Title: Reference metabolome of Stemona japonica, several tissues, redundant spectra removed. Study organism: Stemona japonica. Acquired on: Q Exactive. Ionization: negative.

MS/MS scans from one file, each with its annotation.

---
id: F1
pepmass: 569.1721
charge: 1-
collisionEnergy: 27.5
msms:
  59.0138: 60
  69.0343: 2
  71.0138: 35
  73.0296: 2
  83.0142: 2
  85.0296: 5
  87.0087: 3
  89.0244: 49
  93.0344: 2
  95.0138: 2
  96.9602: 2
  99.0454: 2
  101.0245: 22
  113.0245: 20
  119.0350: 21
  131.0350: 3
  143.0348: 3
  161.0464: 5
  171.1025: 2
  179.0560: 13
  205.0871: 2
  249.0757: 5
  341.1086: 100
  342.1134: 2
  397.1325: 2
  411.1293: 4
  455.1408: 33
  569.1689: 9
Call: Composition C22H33O17-; not identified further. (p = 0.93).
Assigned peaks: 569.1689 C22H33O17- (precursor) | 455.1408 C17H27O14- | 411.1293 C19H23O10- | 341.1086 C12H21O11- | 179.0560 C6H11O6- | 161.0464 C6H9O5- | 119.0350 C4H7O4- | 113.0245 C5H5O3- | 101.0245 C4H5O3- | 89.0244 C3H5O3- | 85.0296 C4H5O2- | 71.0138 C3H3O2- | 59.0138 C2H3O2-

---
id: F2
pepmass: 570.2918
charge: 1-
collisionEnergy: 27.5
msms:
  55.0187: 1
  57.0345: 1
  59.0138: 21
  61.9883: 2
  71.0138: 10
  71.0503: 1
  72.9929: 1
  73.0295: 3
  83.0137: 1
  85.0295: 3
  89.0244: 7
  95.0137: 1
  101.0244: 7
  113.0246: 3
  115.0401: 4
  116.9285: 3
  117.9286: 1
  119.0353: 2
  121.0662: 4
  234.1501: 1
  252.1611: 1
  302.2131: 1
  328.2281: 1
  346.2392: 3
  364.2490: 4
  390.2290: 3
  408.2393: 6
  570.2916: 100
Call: C28H44NO11-; most likely C28H45NO11 as [M-H]-. No structure assigned. (p = 0.98).
Assigned peaks: 570.2916 C28H44NO11- (precursor) | 408.2393 C22H34NO6- | 390.2290 C22H32NO5- | 364.2490 C21H34NO4- | 346.2392 C21H32NO3- | 328.2281 C21H30NO2- | 252.1611 C14H22NO3- | 234.1501 C14H20NO2- | 121.0662 C8H9O- | 119.0353 C4H7O4- | 115.0401 C5H7O3- | 113.0246 C5H5O3- | 101.0244 C4H5O3- | 89.0244 C3H5O3- | 85.0295 C4H5O2- | 83.0137 C4H3O2- | 73.0295 C3H5O2- | 71.0138 C3H3O2- | 59.0138 C2H3O2-

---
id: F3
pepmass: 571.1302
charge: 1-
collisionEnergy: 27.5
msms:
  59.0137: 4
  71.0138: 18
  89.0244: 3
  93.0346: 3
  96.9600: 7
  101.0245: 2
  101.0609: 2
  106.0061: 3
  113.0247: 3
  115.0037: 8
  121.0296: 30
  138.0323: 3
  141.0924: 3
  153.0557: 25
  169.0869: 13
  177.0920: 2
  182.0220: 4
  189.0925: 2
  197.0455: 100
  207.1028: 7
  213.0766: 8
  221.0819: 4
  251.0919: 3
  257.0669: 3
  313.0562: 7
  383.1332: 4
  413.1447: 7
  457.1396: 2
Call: Ion formula probably C24H27O16-. (p = 0.85).
Assigned peaks: 313.0562 C13H13O9- | 221.0819 C12H13O4- | 213.0766 C10H13O5- | 207.1028 C12H15O3- | 197.0455 C9H9O5- | 169.0869 C9H13O3- | 153.0557 C8H9O3- | 121.0296 C7H5O2- | 115.0037 C4H3O4- | 71.0138 C3H3O2-

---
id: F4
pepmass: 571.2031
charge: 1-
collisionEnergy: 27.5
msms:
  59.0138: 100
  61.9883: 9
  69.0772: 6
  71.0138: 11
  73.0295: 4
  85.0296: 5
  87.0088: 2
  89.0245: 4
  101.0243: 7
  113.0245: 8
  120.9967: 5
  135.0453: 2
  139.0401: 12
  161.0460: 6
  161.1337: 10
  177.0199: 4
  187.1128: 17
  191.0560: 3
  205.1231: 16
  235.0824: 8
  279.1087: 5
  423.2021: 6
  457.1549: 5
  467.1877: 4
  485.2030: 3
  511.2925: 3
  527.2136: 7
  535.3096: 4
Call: C26H35O14-; most likely C26H36O14 as [M-H]-. No structure assigned. (p = 0.84).
Assigned peaks: 527.2136 C25H35O12- | 457.1549 C17H29O14- | 423.2021 C22H31O8- | 279.1087 C11H19O8- | 235.0824 C9H15O7- | 205.1231 C13H17O2- | 187.1128 C13H15O- | 161.1337 C12H17- | 161.0460 C6H9O5- | 139.0401 C7H7O3- | 113.0245 C5H5O3- | 101.0243 C4H5O3- | 85.0296 C4H5O2- | 73.0295 C3H5O2- | 71.0138 C3H3O2- | 59.0138 C2H3O2-

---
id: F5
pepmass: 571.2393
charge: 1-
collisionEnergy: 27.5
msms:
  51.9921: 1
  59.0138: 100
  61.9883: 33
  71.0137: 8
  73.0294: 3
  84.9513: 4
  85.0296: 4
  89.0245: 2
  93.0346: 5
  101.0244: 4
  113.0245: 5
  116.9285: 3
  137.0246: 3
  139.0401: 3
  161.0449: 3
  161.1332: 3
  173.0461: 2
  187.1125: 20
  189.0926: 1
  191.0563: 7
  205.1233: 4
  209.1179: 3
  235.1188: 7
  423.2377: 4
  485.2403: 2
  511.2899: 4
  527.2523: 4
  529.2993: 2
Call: Composition C27H39O13-; not identified further. (p = 0.95).
Assigned peaks: 235.1188 C10H19O6- | 191.0563 C7H11O6- | 187.1125 C13H15O- | 113.0245 C5H5O3- | 101.0244 C4H5O3- | 93.0346 C6H5O- | 85.0296 C4H5O2- | 71.0137 C3H3O2- | 59.0138 C2H3O2-

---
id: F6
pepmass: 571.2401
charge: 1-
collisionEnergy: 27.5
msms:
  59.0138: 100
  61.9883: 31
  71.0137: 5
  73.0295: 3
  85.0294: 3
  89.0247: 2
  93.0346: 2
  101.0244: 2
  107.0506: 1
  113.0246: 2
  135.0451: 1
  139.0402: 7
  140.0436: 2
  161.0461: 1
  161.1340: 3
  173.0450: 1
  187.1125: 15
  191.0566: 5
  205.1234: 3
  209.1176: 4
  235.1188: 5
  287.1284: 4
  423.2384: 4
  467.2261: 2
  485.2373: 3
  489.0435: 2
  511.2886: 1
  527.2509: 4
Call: Composition C27H39O13-; not identified further. (p = 0.95).
Assigned peaks: 527.2509 C26H39O11- | 423.2384 C23H35O7- | 235.1188 C10H19O6- | 209.1176 C12H17O3- | 191.0566 C7H11O6- | 187.1125 C13H15O- | 139.0402 C7H7O3- | 71.0137 C3H3O2- | 59.0138 C2H3O2-

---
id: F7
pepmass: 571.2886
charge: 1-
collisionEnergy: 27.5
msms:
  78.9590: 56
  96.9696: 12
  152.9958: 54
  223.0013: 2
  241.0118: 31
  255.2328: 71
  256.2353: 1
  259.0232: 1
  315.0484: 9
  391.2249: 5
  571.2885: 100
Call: Lipid: LPI 16:0 (C25H49O12P, [M-H]-). The spectrum gives chain length, not branching or attachment site.
Assigned peaks: 571.2885 C25H48O12P- (precursor) | 391.2249 C19H36O6P- | 315.0484 C9H16O10P- | 255.2328 C16H31O2- | 241.0118 C6H10O8P- | 152.9958 C3H6O5P- | 96.9696 H2O4P- | 78.9590 O3P-

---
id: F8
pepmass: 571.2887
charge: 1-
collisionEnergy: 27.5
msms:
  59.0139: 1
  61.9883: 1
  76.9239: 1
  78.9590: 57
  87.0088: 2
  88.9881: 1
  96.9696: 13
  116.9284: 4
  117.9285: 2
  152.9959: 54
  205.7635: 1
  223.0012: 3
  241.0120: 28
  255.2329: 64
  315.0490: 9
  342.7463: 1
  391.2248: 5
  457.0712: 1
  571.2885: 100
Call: [M-H]- of LPI 16:0, C25H49O12P (rule-based lipid annotation). The spectrum gives chain length, not branching or attachment site.
Assigned peaks: 571.2885 C25H48O12P- (precursor) | 391.2248 C19H36O6P- | 315.0490 C9H16O10P- | 255.2329 C16H31O2- | 241.0120 C6H10O8P- | 223.0012 C6H8O7P- | 152.9959 C3H6O5P- | 96.9696 H2O4P- | 78.9590 O3P-

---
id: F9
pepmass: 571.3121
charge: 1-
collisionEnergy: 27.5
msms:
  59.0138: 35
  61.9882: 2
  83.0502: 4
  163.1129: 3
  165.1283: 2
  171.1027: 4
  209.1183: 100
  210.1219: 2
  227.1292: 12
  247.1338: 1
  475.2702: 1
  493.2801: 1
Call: Composition C29H47O11-; not identified further. (p = 0.97).
Assigned peaks: 227.1292 C12H19O4- | 209.1183 C12H17O3- | 171.1027 C9H15O3- | 59.0138 C2H3O2-

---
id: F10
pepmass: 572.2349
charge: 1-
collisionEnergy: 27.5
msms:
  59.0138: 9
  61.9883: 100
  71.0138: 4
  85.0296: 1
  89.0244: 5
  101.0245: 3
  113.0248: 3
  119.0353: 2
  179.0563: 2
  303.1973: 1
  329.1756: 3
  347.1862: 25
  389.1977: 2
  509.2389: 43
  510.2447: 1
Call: The ion is best explained as C26H38NO13-.
Assigned peaks: 347.1862 C20H27O5- | 89.0244 C3H5O3- | 59.0138 C2H3O2-

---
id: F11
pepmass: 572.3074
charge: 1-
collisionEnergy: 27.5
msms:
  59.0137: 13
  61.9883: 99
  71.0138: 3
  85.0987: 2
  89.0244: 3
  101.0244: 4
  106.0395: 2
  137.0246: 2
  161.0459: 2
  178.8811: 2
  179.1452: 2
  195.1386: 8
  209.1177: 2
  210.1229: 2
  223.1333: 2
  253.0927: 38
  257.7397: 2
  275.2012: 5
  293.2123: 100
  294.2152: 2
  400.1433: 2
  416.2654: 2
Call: Formula only (level 4): ion C28H46NO11-; adduct uncertain.
Assigned peaks: 293.2123 C18H29O3- | 275.2012 C18H27O2- | 253.0927 C9H17O8- | 195.1386 C12H19O2- | 101.0244 C4H5O3- | 59.0137 C2H3O2-

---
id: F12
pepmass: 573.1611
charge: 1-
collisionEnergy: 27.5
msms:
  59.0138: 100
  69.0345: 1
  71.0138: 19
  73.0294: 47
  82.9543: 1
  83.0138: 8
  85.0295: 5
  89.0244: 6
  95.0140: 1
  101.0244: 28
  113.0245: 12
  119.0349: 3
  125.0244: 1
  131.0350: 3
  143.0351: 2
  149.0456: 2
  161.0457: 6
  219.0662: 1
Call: Formula only (level 4): C28H30O13, [M-H]-.
Assigned peaks: 161.0457 C6H9O5- | 113.0245 C5H5O3- | 101.0244 C4H5O3- | 89.0244 C3H5O3- | 85.0295 C4H5O2- | 83.0138 C4H3O2- | 73.0294 C3H5O2- | 71.0138 C3H3O2- | 59.0138 C2H3O2-

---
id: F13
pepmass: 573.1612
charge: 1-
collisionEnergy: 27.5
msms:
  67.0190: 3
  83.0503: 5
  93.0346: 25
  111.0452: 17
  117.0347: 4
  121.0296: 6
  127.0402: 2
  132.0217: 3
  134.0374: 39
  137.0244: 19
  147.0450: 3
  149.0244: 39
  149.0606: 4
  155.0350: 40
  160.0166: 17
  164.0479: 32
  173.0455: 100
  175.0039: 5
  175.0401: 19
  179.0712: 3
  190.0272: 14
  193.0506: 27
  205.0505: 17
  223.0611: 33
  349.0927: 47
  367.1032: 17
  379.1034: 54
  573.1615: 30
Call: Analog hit: a known compound | COc1ccc(C=CC(=O)OC2C(O)CC(O)(C(=O)O)CC2OC(=O)C=Cc2ccc(O)c(O)c2)cc1O | [M-H]- | delta +44.0262 | +C2H4O. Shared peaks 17, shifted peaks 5. Formula C28H30O13, [M-H]-. The formula is firmer than the structure.
Assigned peaks: 573.1615 C28H29O13- (precursor) | 379.1034 C18H19O9- | 367.1032 C17H19O9- | 349.0927 C17H17O8- | 223.0611 C11H11O5- | 205.0505 C11H9O4- | 193.0506 C10H9O4- | 179.0712 C10H11O3- | 175.0401 C10H7O3- | 173.0455 C7H9O5- | 155.0350 C7H7O4- | 149.0606 C9H9O2- | 137.0244 C7H5O3- | 134.0374 C8H6O2-• | 117.0347 C8H5O- | 111.0452 C6H7O2- | 93.0346 C6H5O- | 83.0503 C5H7O- | 67.0190 C4H3O-

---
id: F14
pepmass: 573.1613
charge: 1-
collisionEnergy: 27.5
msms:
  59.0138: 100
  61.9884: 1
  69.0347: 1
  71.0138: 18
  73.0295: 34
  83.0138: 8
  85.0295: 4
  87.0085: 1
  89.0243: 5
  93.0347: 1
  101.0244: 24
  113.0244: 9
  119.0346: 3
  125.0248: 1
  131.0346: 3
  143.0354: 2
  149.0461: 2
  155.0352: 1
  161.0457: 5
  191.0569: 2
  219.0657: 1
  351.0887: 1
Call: Level 4: C28H30O13 | [M-H]-.
Assigned peaks: 161.0457 C6H9O5- | 113.0244 C5H5O3- | 101.0244 C4H5O3- | 89.0243 C3H5O3- | 83.0138 C4H3O2- | 73.0295 C3H5O2- | 71.0138 C3H3O2- | 59.0138 C2H3O2-

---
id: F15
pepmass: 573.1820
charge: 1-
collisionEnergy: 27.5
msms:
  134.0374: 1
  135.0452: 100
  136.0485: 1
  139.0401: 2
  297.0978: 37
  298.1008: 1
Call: Ion formula probably C25H33O15-. (p = 0.75).
Assigned peaks: 297.0978 C14H17O7- | 135.0452 C8H7O2-

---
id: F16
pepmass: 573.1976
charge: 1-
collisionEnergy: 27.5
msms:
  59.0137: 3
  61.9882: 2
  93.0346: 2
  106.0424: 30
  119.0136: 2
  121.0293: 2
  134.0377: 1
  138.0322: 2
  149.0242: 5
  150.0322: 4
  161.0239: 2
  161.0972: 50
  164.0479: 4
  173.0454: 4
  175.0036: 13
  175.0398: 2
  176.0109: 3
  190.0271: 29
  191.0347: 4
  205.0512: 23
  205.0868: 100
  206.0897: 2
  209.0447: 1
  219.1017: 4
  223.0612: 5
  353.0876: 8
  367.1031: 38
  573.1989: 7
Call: Ion formula probably C29H33O12-. (p = 0.88).
Assigned peaks: 573.1989 C29H33O12- (precursor) | 367.1031 C17H19O9- | 353.0876 C16H17O9- | 223.0612 C11H11O5- | 205.0868 C12H13O3- | 205.0512 C11H9O4- | 190.0271 C10H6O4-• | 173.0454 C7H9O5- | 161.0972 C11H13O- | 149.0242 C8H5O3- | 106.0424 C7H6O-•

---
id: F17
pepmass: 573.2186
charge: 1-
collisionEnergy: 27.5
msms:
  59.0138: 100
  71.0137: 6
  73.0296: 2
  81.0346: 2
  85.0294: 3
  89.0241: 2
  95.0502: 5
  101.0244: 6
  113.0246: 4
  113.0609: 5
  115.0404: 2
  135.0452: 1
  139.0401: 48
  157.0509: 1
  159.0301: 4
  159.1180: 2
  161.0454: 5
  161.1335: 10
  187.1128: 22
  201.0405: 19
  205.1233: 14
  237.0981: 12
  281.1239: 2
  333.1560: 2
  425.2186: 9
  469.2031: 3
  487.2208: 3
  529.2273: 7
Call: Composition C26H37O14-; not identified further. (p = 0.99).
Assigned peaks: 529.2273 C25H37O12- | 425.2186 C22H33O8- | 237.0981 C9H17O7- | 205.1233 C13H17O2- | 201.0405 C8H9O6- | 187.1128 C13H15O- | 161.1335 C12H17- | 161.0454 C6H9O5- | 159.0301 C6H7O5- | 139.0401 C7H7O3- | 113.0609 C6H9O2- | 101.0244 C4H5O3- | 95.0502 C6H7O- | 71.0137 C3H3O2- | 59.0138 C2H3O2-

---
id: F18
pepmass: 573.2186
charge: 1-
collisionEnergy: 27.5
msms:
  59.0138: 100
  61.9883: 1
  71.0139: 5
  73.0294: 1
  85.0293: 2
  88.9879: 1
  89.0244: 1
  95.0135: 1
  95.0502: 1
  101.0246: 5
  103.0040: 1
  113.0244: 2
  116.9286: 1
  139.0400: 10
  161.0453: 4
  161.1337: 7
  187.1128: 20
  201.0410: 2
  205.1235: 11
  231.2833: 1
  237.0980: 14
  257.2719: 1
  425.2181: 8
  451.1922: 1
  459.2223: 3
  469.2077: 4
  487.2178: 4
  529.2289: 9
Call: Composition C26H37O14-; not identified further. (p = 0.99).
Assigned peaks: 529.2289 C25H37O12- | 487.2178 C23H35O11- | 469.2077 C23H33O10- | 425.2181 C22H33O8- | 237.0980 C9H17O7- | 205.1235 C13H17O2- | 187.1128 C13H15O- | 161.1337 C12H17- | 139.0400 C7H7O3- | 101.0246 C4H5O3- | 71.0139 C3H3O2- | 59.0138 C2H3O2-

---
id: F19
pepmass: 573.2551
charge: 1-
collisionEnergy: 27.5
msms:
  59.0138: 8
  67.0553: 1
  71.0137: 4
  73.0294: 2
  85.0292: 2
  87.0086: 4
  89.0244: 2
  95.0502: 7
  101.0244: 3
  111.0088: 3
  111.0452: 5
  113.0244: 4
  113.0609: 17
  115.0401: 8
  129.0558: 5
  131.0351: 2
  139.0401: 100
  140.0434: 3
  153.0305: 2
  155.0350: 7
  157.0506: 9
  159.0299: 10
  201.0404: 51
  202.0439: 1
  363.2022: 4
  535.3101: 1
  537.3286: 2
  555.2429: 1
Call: C27H41O13-; most likely C27H42O13 as [M-H]-. No structure assigned. (p = 0.83).
Assigned peaks: 363.2022 C17H31O8- | 201.0404 C8H9O6- | 159.0299 C6H7O5- | 157.0506 C7H9O4- | 155.0350 C7H7O4- | 139.0401 C7H7O3- | 129.0558 C6H9O3- | 115.0401 C5H7O3- | 113.0609 C6H9O2- | 113.0244 C5H5O3- | 111.0452 C6H7O2- | 95.0502 C6H7O- | 59.0138 C2H3O2-

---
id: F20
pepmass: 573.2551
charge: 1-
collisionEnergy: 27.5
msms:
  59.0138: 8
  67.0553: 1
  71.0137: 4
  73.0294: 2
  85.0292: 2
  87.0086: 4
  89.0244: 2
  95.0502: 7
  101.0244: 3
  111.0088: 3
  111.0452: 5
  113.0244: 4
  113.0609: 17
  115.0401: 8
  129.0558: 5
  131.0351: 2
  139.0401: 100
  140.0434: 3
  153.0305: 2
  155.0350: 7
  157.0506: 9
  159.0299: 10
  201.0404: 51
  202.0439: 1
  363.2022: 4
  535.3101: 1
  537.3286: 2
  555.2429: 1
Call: C27H41O13-; most likely C27H42O13 as [M-H]-. No structure assigned. (p = 0.83).
Assigned peaks: 363.2022 C17H31O8- | 201.0404 C8H9O6- | 159.0299 C6H7O5- | 157.0506 C7H9O4- | 155.0350 C7H7O4- | 139.0401 C7H7O3- | 129.0558 C6H9O3- | 115.0401 C5H7O3- | 113.0609 C6H9O2- | 113.0244 C5H5O3- | 111.0452 C6H7O2- | 95.0502 C6H7O- | 59.0138 C2H3O2-

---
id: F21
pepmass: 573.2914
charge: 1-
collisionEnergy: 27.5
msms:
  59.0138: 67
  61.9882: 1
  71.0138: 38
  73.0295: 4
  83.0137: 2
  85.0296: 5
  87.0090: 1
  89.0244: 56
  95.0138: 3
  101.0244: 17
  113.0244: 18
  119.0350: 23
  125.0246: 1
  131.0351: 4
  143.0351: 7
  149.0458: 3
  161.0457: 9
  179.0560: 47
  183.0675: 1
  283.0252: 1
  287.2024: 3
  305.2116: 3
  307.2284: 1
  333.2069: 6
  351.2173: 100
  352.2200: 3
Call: Composition C28H45O12-; not identified further. (p = 0.99).
Assigned peaks: 351.2173 C20H31O5- | 333.2069 C20H29O4- | 179.0560 C6H11O6- | 161.0457 C6H9O5- | 143.0351 C6H7O4- | 119.0350 C4H7O4- | 113.0244 C5H5O3- | 101.0244 C4H5O3- | 89.0244 C3H5O3- | 85.0296 C4H5O2- | 73.0295 C3H5O2- | 71.0138 C3H3O2- | 59.0138 C2H3O2-

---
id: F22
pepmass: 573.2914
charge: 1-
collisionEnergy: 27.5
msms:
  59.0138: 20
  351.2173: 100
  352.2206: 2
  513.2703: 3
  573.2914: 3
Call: C28H45O12-; most likely C26H42O10 as [M+CH3COO]-. No structure assigned. Likely class: Prenol lipids. (p = 0.94).
Assigned peaks: 573.2914 C28H45O12- (precursor) | 351.2173 C20H31O5- | 59.0138 C2H3O2-
